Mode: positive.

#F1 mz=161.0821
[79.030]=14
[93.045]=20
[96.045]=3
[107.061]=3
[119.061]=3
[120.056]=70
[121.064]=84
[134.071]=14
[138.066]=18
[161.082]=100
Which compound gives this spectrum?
The ion is C8H9N4+. Estimated probability 1.00. Retention 773 s.
Assigned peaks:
m/z 79.030 C4H3N2+
m/z 93.045 C5H5N2+
m/z 107.061 C6H7N2+
m/z 120.056 C6H6N3+
m/z 121.064 C6H7N3+•
m/z 134.071 C7H8N3+
m/z 161.082 C8H9N4+ precursor

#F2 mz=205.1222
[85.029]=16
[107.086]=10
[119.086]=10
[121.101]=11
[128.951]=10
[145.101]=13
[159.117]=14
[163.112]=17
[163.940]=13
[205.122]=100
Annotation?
The ion is C13H17O2+. Estimated probability 0.99. Retention 818 s.
Assigned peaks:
m/z 85.029 C4H5O2+
m/z 107.086 C8H11+
m/z 119.086 C9H11+
m/z 145.101 C11H13+
m/z 159.117 C12H15+
m/z 163.112 C11H15O+
m/z 205.122 C13H17O2+ precursor

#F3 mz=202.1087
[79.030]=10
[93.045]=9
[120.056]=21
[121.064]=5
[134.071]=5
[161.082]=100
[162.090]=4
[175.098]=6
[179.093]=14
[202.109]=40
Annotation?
The ion is C10H12N5+. Estimated probability 0.99. Retention 781 s.
Assigned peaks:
m/z 79.030 C4H3N2+
m/z 93.045 C5H5N2+
m/z 120.056 C6H6N3+
m/z 134.071 C7H8N3+
m/z 161.082 C8H9N4+
m/z 175.098 C9H11N4+
m/z 202.109 C10H12N5+ precursor

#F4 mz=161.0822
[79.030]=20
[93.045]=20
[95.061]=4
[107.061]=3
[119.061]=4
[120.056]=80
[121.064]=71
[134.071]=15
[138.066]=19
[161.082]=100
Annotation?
The ion is C8H9N4+. Estimated probability 1.00. Retention 778 s.
Assigned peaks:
m/z 79.030 C4H3N2+
m/z 93.045 C5H5N2+
m/z 95.061 C5H7N2+
m/z 107.061 C6H7N2+
m/z 119.061 C7H7N2+
m/z 120.056 C6H6N3+
m/z 121.064 C6H7N3+•
m/z 134.071 C7H8N3+
m/z 161.082 C8H9N4+ precursor

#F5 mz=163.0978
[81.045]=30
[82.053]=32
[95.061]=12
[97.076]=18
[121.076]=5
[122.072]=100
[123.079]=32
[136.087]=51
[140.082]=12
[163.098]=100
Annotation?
The ion is C8H11N4+. Estimated probability 1.00. Retention 780 s.
Assigned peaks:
m/z 81.045 C4H5N2+
m/z 95.061 C5H7N2+
m/z 97.076 C5H9N2+
m/z 121.076 C7H9N2+
m/z 122.072 C6H8N3+
m/z 136.087 C7H10N3+
m/z 163.098 C8H11N4+ precursor

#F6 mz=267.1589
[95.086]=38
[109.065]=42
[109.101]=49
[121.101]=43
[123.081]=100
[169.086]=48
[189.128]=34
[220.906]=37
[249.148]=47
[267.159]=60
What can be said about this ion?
The ion is C15H23O4+. Estimated probability 1.00. Retention 799 s.
Assigned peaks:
m/z 95.086 C7H11+
m/z 109.065 C7H9O+
m/z 109.101 C8H13+
m/z 169.086 C9H13O3+
m/z 189.128 C13H17O+
m/z 249.148 C15H21O3+
m/z 267.159 C15H23O4+ precursor

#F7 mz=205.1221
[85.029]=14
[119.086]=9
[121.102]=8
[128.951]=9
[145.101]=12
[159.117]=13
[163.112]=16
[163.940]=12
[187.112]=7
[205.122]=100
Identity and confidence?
The ion is C13H17O2+. Estimated probability 0.99. Retention 810 s.
Assigned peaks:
m/z 85.029 C4H5O2+
m/z 119.086 C9H11+
m/z 145.101 C11H13+
m/z 159.117 C12H15+
m/z 163.112 C11H15O+
m/z 187.112 C13H15O+
m/z 205.122 C13H17O2+ precursor

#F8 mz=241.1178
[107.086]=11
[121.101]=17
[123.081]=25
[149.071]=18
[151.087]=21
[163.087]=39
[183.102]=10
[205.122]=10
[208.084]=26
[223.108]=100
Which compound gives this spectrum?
C11H17N2O4+; most likely C11H16N2O4 as [M+H]+. No structure assigned. Estimated probability 0.98. Retention 804 s.
Assigned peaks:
m/z 107.086 C8H11+
m/z 149.071 C8H9N2O+
m/z 151.087 C8H11N2O+
m/z 163.087 C9H11N2O+
m/z 183.102 C10H15O3+
m/z 208.084 C10H12N2O3+•
m/z 223.108 C11H15N2O3+

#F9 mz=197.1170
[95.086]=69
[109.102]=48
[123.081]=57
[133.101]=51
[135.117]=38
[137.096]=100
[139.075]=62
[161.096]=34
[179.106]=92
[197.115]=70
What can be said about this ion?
Unknown. Retention 804 s.

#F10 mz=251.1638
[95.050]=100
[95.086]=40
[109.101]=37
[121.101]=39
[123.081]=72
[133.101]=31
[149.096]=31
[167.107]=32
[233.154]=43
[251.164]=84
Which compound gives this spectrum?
Level 4: C15H23O3+. Retention 802 s.
Assigned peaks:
m/z 95.050 C6H7O+
m/z 95.086 C7H11+
m/z 109.101 C8H13+
m/z 167.107 C10H15O2+
m/z 233.154 C15H21O2+
m/z 251.164 C15H23O3+ precursor

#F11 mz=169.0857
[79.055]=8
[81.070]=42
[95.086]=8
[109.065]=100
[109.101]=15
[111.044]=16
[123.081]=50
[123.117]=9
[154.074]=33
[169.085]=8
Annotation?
The ion is C9H13O3+. Estimated probability 1.00. Retention 815 s.
Assigned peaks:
m/z 79.055 C6H7+
m/z 81.070 C6H9+
m/z 95.086 C7H11+
m/z 109.065 C7H9O+
m/z 111.044 C6H7O2+
m/z 169.085 C9H13O3+ precursor

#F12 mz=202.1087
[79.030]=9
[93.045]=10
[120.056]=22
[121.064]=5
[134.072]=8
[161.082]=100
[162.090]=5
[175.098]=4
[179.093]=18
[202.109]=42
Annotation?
The ion is C10H12N5+. Estimated probability 0.99. Retention 771 s.
Assigned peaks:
m/z 79.030 C4H3N2+
m/z 93.045 C5H5N2+
m/z 120.056 C6H6N3+
m/z 134.072 C7H8N3+
m/z 161.082 C8H9N4+
m/z 175.098 C9H11N4+
m/z 202.109 C10H12N5+ precursor

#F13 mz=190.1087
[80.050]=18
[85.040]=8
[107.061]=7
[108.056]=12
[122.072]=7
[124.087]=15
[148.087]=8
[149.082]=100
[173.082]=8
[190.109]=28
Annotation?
The ion is C9H12N5+. Estimated probability 0.99. Retention 775 s.
Assigned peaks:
m/z 80.050 C5H6N+
m/z 107.061 C6H7N2+
m/z 108.056 C5H6N3+
m/z 122.072 C6H8N3+
m/z 124.087 C6H10N3+
m/z 148.087 C8H10N3+
m/z 149.082 C7H9N4+
m/z 173.082 C9H9N4+
m/z 190.109 C9H12N5+ precursor

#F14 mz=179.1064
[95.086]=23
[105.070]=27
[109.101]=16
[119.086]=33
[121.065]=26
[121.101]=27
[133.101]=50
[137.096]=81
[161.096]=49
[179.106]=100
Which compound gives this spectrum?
The ion is C11H15O2+. Estimated probability 1.00. Retention 817 s.
Assigned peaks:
m/z 95.086 C7H11+
m/z 105.070 C8H9+
m/z 109.101 C8H13+
m/z 119.086 C9H11+
m/z 121.065 C8H9O+
m/z 161.096 C11H13O+
m/z 179.106 C11H15O2+ precursor

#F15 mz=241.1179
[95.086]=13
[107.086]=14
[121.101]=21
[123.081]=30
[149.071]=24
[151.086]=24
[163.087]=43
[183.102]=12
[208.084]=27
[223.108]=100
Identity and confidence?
C11H17N2O4+; most likely C11H16N2O4 as [M+H]+. No structure assigned. Estimated probability 0.97. Retention 798 s.
Assigned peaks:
m/z 95.086 C7H11+
m/z 107.086 C8H11+
m/z 149.071 C8H9N2O+
m/z 151.086 C8H11N2O+
m/z 163.087 C9H11N2O+
m/z 183.102 C10H15O3+
m/z 208.084 C10H12N2O3+•
m/z 223.108 C11H15N2O3+

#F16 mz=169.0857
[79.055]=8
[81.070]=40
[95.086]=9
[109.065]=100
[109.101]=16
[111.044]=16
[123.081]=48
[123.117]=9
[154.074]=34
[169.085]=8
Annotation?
The ion is C9H13O3+. Estimated probability 1.00. Retention 809 s.
Assigned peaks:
m/z 79.055 C6H7+
m/z 81.070 C6H9+
m/z 95.086 C7H11+
m/z 109.065 C7H9O+
m/z 111.044 C6H7O2+
m/z 169.085 C9H13O3+ precursor

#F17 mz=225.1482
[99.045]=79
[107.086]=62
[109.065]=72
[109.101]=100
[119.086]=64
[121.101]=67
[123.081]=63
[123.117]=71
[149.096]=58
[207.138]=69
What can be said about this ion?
C13H21O3+; most likely C13H20O3 as [M+H]+. No structure assigned. Estimated probability 0.78. Retention 805 s.
Assigned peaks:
m/z 99.045 C5H7O2+
m/z 107.086 C8H11+
m/z 109.065 C7H9O+
m/z 109.101 C8H13+
m/z 119.086 C9H11+
m/z 207.138 C13H19O2+

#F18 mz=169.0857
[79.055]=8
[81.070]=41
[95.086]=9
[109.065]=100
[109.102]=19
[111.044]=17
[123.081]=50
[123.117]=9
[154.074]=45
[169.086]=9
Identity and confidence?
C9H13O3+; most likely C9H12O3 as [M+H]+. No structure assigned. Estimated probability 0.90. Retention 803 s.
Assigned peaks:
m/z 79.055 C6H7+
m/z 81.070 C6H9+
m/z 95.086 C7H11+
m/z 109.065 C7H9O+
m/z 111.044 C6H7O2+
m/z 169.086 C9H13O3+ precursor
Structure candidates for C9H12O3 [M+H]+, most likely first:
3-methyl-2-(3-oxobutyl)-2H-furan-5-one, CC(=O)CCC1OC(=O)C=C1C 0.11
3,5-dimethyl-5-(2-oxopropyl)furan-2-one, CC(=O)CC1(C)C=C(C)C(=O)O1 0.10
CC(=O)CCC1=C(C)COC1=O (in silico) 0.05
something else 0.74

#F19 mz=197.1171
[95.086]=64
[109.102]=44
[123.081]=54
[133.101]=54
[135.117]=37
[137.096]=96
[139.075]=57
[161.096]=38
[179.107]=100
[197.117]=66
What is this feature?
C11H17O3+; most likely C11H16O3 as [M+H]+. No structure assigned. Estimated probability 0.77. Retention 816 s.
Assigned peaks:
m/z 95.086 C7H11+
m/z 109.102 C8H13+
m/z 139.075 C8H11O2+
m/z 161.096 C11H13O+
m/z 179.107 C11H15O2+
m/z 197.117 C11H17O3+ precursor
Structure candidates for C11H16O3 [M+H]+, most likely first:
Loliolide, CC1(C)CC(O)CC2(C)OC(=O)C=C12 0.17
something else 0.83

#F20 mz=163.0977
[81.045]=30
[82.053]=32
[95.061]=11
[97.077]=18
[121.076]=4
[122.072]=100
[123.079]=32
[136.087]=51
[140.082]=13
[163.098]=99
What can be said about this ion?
The ion is C8H11N4+. Estimated probability 1.00. Retention 774 s.
Assigned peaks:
m/z 81.045 C4H5N2+
m/z 95.061 C5H7N2+
m/z 97.077 C5H9N2+
m/z 121.076 C7H9N2+
m/z 122.072 C6H8N3+
m/z 136.087 C7H10N3+
m/z 163.098 C8H11N4+ precursor

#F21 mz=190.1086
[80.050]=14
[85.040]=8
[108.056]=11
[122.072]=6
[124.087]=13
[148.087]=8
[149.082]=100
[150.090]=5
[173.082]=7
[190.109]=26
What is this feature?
The ion is C9H12N5+. Estimated probability 0.99. Retention 780 s.
Assigned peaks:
m/z 80.050 C5H6N+
m/z 108.056 C5H6N3+
m/z 122.072 C6H8N3+
m/z 124.087 C6H10N3+
m/z 148.087 C8H10N3+
m/z 149.082 C7H9N4+
m/z 190.109 C9H12N5+ precursor

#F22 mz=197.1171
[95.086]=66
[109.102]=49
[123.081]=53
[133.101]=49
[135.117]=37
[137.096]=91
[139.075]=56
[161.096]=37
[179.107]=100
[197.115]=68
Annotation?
Tentative: Loliolide (C11H16O3, [M+H]+), CC1(C)CC(O)CC2(C)OC(=O)C=C12, or a close isomer. Retention 810 s.
Assigned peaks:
m/z 95.086 C7H11+
m/z 109.102 C8H13+
m/z 161.096 C11H13O+
m/z 179.107 C11H15O2+

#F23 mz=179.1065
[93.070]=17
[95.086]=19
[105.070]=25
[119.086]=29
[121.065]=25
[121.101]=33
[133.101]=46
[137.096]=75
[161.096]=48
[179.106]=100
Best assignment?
The ion is C11H15O2+. Estimated probability 1.00. Retention 812 s.
Assigned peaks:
m/z 93.070 C7H9+
m/z 95.086 C7H11+
m/z 105.070 C8H9+
m/z 119.086 C9H11+
m/z 121.065 C8H9O+
m/z 161.096 C11H13O+
m/z 179.106 C11H15O2+ precursor

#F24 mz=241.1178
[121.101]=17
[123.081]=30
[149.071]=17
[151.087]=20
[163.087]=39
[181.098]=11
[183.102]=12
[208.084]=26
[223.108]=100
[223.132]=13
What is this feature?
C11H17N2O4+; most likely C11H16N2O4 as [M+H]+. No structure assigned. Estimated probability 0.98. Retention 810 s.
Assigned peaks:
m/z 149.071 C8H9N2O+
m/z 151.087 C8H11N2O+
m/z 163.087 C9H11N2O+
m/z 181.098 C9H13N2O2+
m/z 183.102 C10H15O3+
m/z 208.084 C10H12N2O3+•
m/z 223.108 C11H15N2O3+

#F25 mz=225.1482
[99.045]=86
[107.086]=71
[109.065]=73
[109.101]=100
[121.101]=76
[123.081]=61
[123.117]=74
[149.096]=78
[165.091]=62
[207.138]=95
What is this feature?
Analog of 7-methylidene-10-oxo-4-propan-2-ylundec-5-enoic acid (C=C(C=CC(CCC(=O)O)C(C)C)CCC(C)=O); mass difference -28.0313, -C2H4. So [M+H]+ of C13H20O3. The formula is firmer than the structure. Retention 812 s.
Assigned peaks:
m/z 99.045 C5H7O2+
m/z 107.086 C8H11+
m/z 109.065 C7H9O+
m/z 109.101 C8H13+
m/z 165.091 C10H13O2+
m/z 207.138 C13H19O2+

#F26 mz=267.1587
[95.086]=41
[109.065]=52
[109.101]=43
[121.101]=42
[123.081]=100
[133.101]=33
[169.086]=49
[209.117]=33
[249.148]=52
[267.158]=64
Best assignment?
The ion is C15H23O4+. Estimated probability 1.00. Retention 806 s.
Assigned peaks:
m/z 95.086 C7H11+
m/z 109.065 C7H9O+
m/z 109.101 C8H13+
m/z 169.086 C9H13O3+
m/z 209.117 C12H17O3+
m/z 267.158 C15H23O4+ precursor

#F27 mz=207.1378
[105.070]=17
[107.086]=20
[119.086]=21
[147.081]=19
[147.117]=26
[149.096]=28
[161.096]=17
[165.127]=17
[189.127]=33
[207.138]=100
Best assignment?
The ion is C13H19O2+. Estimated probability 1.00. Retention 815 s.
Assigned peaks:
m/z 105.070 C8H9+
m/z 107.086 C8H11+
m/z 119.086 C9H11+
m/z 147.081 C10H11O+
m/z 161.096 C11H13O+
m/z 165.127 C11H17O+
m/z 189.127 C13H17O+
m/z 207.138 C13H19O2+ precursor

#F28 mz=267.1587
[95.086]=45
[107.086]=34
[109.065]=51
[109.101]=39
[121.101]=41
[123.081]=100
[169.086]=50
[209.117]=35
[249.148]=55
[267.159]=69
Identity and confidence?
The ion is C15H23O4+. Estimated probability 1.00. Retention 812 s.
Assigned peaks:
m/z 95.086 C7H11+
m/z 107.086 C8H11+
m/z 109.065 C7H9O+
m/z 109.101 C8H13+
m/z 169.086 C9H13O3+
m/z 209.117 C12H17O3+
m/z 267.159 C15H23O4+ precursor

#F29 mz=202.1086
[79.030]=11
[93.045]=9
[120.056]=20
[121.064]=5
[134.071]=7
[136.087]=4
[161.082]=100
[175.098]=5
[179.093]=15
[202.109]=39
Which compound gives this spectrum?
The ion is C10H12N5+. Estimated probability 0.99. Retention 776 s.
Assigned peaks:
m/z 79.030 C4H3N2+
m/z 93.045 C5H5N2+
m/z 120.056 C6H6N3+
m/z 134.071 C7H8N3+
m/z 161.082 C8H9N4+
m/z 175.098 C9H11N4+
m/z 202.109 C10H12N5+ precursor

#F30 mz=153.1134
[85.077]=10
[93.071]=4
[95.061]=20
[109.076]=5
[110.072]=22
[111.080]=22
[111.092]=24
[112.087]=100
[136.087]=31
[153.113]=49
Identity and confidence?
The ion is C7H13N4+. Estimated probability 1.00. Retention 779 s.
Assigned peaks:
m/z 85.077 C4H9N2+
m/z 95.061 C5H7N2+
m/z 109.076 C6H9N2+
m/z 110.072 C5H8N3+
m/z 111.092 C6H11N2+
m/z 112.087 C5H10N3+
m/z 136.087 C7H10N3+
m/z 153.113 C7H13N4+ precursor

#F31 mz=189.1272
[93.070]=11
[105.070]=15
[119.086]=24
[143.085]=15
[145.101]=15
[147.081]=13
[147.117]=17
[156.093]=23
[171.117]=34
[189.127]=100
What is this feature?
The ion is C13H17O+. Estimated probability 1.00. Retention 820 s.
Assigned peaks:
m/z 93.070 C7H9+
m/z 105.070 C8H9+
m/z 119.086 C9H11+
m/z 143.085 C11H11+
m/z 145.101 C11H13+
m/z 147.081 C10H11O+
m/z 156.093 C12H12+•
m/z 171.117 C13H15+
m/z 189.127 C13H17O+ precursor

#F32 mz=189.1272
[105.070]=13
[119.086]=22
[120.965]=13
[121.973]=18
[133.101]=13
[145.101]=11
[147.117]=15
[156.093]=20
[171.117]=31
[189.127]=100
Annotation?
The ion is C13H17O+. Estimated probability 0.99. Retention 806 s.
Assigned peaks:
m/z 105.070 C8H9+
m/z 119.086 C9H11+
m/z 145.101 C11H13+
m/z 156.093 C12H12+•
m/z 171.117 C13H15+
m/z 189.127 C13H17O+ precursor

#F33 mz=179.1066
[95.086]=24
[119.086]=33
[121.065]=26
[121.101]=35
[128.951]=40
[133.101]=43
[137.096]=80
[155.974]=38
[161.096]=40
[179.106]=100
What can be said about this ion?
The ion is C11H15O2+. Possibly formed in the source. Estimated probability 1.00. Retention 799 s.
Assigned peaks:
m/z 95.086 C7H11+
m/z 119.086 C9H11+
m/z 121.065 C8H9O+
m/z 161.096 C11H13O+
m/z 179.106 C11H15O2+ precursor

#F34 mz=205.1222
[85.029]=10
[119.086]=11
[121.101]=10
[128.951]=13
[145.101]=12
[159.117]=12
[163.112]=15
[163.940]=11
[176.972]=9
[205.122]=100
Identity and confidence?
The ion is C13H17O2+. Estimated probability 0.99. Retention 804 s.
Assigned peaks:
m/z 85.029 C4H5O2+
m/z 119.086 C9H11+
m/z 145.101 C11H13+
m/z 159.117 C12H15+
m/z 163.112 C11H15O+
m/z 205.122 C13H17O2+ precursor

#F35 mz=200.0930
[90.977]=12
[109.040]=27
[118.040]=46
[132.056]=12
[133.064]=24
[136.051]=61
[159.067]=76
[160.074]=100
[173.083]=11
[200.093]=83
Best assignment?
The ion is C10H10N5+. Estimated probability 0.93. Retention 775 s.
Assigned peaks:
m/z 118.040 C6H4N3+
m/z 132.056 C7H6N3+
m/z 133.064 C7H7N3+•
m/z 159.067 C8H7N4+
m/z 160.074 C8H8N4+•
m/z 173.083 C9H9N4+
m/z 200.093 C10H10N5+ precursor

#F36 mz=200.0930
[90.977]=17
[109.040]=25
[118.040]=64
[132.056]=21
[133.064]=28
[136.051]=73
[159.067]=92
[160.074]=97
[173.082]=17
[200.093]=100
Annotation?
The ion is C10H10N5+. Estimated probability 0.93. Retention 780 s.
Assigned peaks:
m/z 118.040 C6H4N3+
m/z 132.056 C7H6N3+
m/z 133.064 C7H7N3+•
m/z 159.067 C8H7N4+
m/z 160.074 C8H8N4+•
m/z 173.082 C9H9N4+
m/z 200.093 C10H10N5+ precursor

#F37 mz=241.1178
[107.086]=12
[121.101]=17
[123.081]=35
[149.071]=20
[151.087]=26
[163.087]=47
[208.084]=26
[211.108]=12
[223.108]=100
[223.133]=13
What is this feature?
C11H17N2O4+; most likely C11H16N2O4 as [M+H]+. No structure assigned. Estimated probability 0.98. Retention 817 s.
Assigned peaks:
m/z 107.086 C8H11+
m/z 149.071 C8H9N2O+
m/z 151.087 C8H11N2O+
m/z 163.087 C9H11N2O+
m/z 208.084 C10H12N2O3+•
m/z 211.108 C10H15N2O3+
m/z 223.108 C11H15N2O3+

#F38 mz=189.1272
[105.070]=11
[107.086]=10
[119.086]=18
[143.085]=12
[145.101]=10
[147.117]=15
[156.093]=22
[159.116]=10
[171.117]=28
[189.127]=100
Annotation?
The ion is C13H17O+. Estimated probability 1.00. Retention 813 s.
Assigned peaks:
m/z 105.070 C8H9+
m/z 107.086 C8H11+
m/z 119.086 C9H11+
m/z 143.085 C11H11+
m/z 145.101 C11H13+
m/z 156.093 C12H12+•
m/z 159.116 C12H15+
m/z 171.117 C13H15+
m/z 189.127 C13H17O+ precursor

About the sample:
Source given for the study: environmental samples
Acquired on: Q Exactive
Run details: material: seawater dissolved organic matter; extract: PPL solid-phase extraction
Data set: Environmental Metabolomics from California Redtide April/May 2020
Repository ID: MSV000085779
